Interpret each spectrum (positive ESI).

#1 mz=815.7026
MAJOR (50-100%): m/z 184.073 [C5H15NO4P+] 815.705 [C47H96N2O6P+ precursor]
MINOR (0-15%): m/z 185.075 717.859
Which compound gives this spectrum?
Lipid: SM 42:1;O2 (C47H95N2O6P, [M+H]+). Observed at 7.3 min.

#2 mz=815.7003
MAJOR (50-100%): m/z 184.073 [C5H15NO4P+]
MODERATE (15-50%): m/z 815.695 [C47H96N2O6P+ precursor]
MINOR (0-15%): m/z 104.108 347.824 486.996 601.111 627.876
Annotation?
sphingomyelin; SM 42:1;O2; C47H95N2O6P; [M+H]+. Observed at 6.8 min.

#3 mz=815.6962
MAJOR (50-100%): m/z 184.074 [C5H15NO4P+]
MODERATE (15-50%): m/z 815.699 [C47H96N2O6P+ precursor]
MINOR (0-15%): m/z 185.072 187.084 [C4H16N2O4P+] 390.084
Best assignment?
[M+H]+ of SM 42:1;O2, C47H95N2O6P (rule-based lipid annotation). Observed at 6.8 min.

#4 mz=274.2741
MAJOR (50-100%): m/z 274.275 [C16H36NO2+ precursor]
MODERATE (15-50%): m/z 89.060 135.117 [C10H15+]
MINOR (0-15%): m/z 121.102 [C9H13+] 144.915 204.115 252.906
Best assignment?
Ion formula C16H36NO2+; adduct and structure open. (p = 0.95). Observed at 8.6 min.

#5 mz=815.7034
MAJOR (50-100%): m/z 184.073 [C5H15NO4P+] 815.704 [C47H96N2O6P+ precursor]
MINOR (0-15%): m/z 185.080
What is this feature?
SM 42:1;O2, C47H95N2O6P, [M+H]+; sphingomyelin by its class-specific fragments. Sum composition; the individual chains are not resolved. Observed at 7.9 min.

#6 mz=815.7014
MAJOR (50-100%): m/z 184.074 [C5H15NO4P+]
MODERATE (15-50%): m/z 815.696 [C47H96N2O6P+ precursor]
MINOR (0-15%): m/z 179.998 185.076 197.008 285.111 418.275 770.660 771.668 [C45H92N2O5P+ loss of C2H4O] 802.719
Best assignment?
Lipid: SM 42:1;O2 (C47H95N2O6P, [M+H]+). Observed at 8.5 min.

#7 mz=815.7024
MAJOR (50-100%): m/z 184.073 [C5H15NO4P+] 815.696 [C47H96N2O6P+ precursor]
MINOR (0-15%): m/z 185.076 813.687
What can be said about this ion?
Fragments are those of a sphingomyelin. Mass fits SM 42:1;O2, C47H95N2O6P, as [M+H]+. Observed at 7.3 min.

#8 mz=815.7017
MAJOR (50-100%): m/z 184.073 [C5H15NO4P+]
MODERATE (15-50%): m/z 815.691 [C47H96N2O6P+ precursor]
MINOR (0-15%): m/z 483.948 497.785 521.979 570.885 640.952 774.139 813.674 814.027
Best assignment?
Lipid: SM 42:1;O2 (C47H95N2O6P, [M+H]+). Sum composition; the individual chains are not resolved. Observed at 6.7 min.

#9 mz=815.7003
MAJOR (50-100%): m/z 184.073 [C5H15NO4P+]
MODERATE (15-50%): m/z 815.699 [C47H96N2O6P+ precursor]
MINOR (0-15%): m/z 185.071
What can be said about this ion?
Level 3: SM 42:1;O2 | C47H95N2O6P | [M+H]+. Observed at 7.3 min.

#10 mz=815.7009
MAJOR (50-100%): m/z 184.073 [C5H15NO4P+] 815.701 [C47H96N2O6P+ precursor]
MINOR (0-15%): m/z 185.073
Identity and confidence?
Lipid: SM 42:1;O2 (C47H95N2O6P, [M+H]+). Only the total of carbons and double bonds is known. Observed at 7.9 min.

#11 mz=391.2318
MAJOR (50-100%): m/z 177.088 207.104 283.151 [C13H21N3O4+•]
MODERATE (15-50%): m/z 238.011 348.161 389.164
Annotation?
Hexa(methoxymethyl)melamine, COCN(COC)c1nc(N(COC)COC)nc(N(COC)COC)n1 or a close isomer (C15H30N6O6, [M+H]+). (p = 0.91). Observed at 9.9 min.
Chance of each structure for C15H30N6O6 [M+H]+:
- Hexa(methoxymethyl)melamine, COCN(COC)c1nc(N(COC)COC)nc(N(COC)COC)n1, p=0.46
- none of these, p=0.54

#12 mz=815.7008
MAJOR (50-100%): m/z 184.073 [C5H15NO4P+]
MODERATE (15-50%): m/z 815.699 [C47H96N2O6P+ precursor]
MINOR (0-15%): m/z 185.078 813.693
What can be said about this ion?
sphingomyelin; SM 42:1;O2; C47H95N2O6P; [M+H]+. Only the total of carbons and double bonds is known. Observed at 7.8 min.

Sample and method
MS platform: maXis
Run type: blank
Method: C18 reverse phase, ESI positive, maXis
Title: Children Saliva
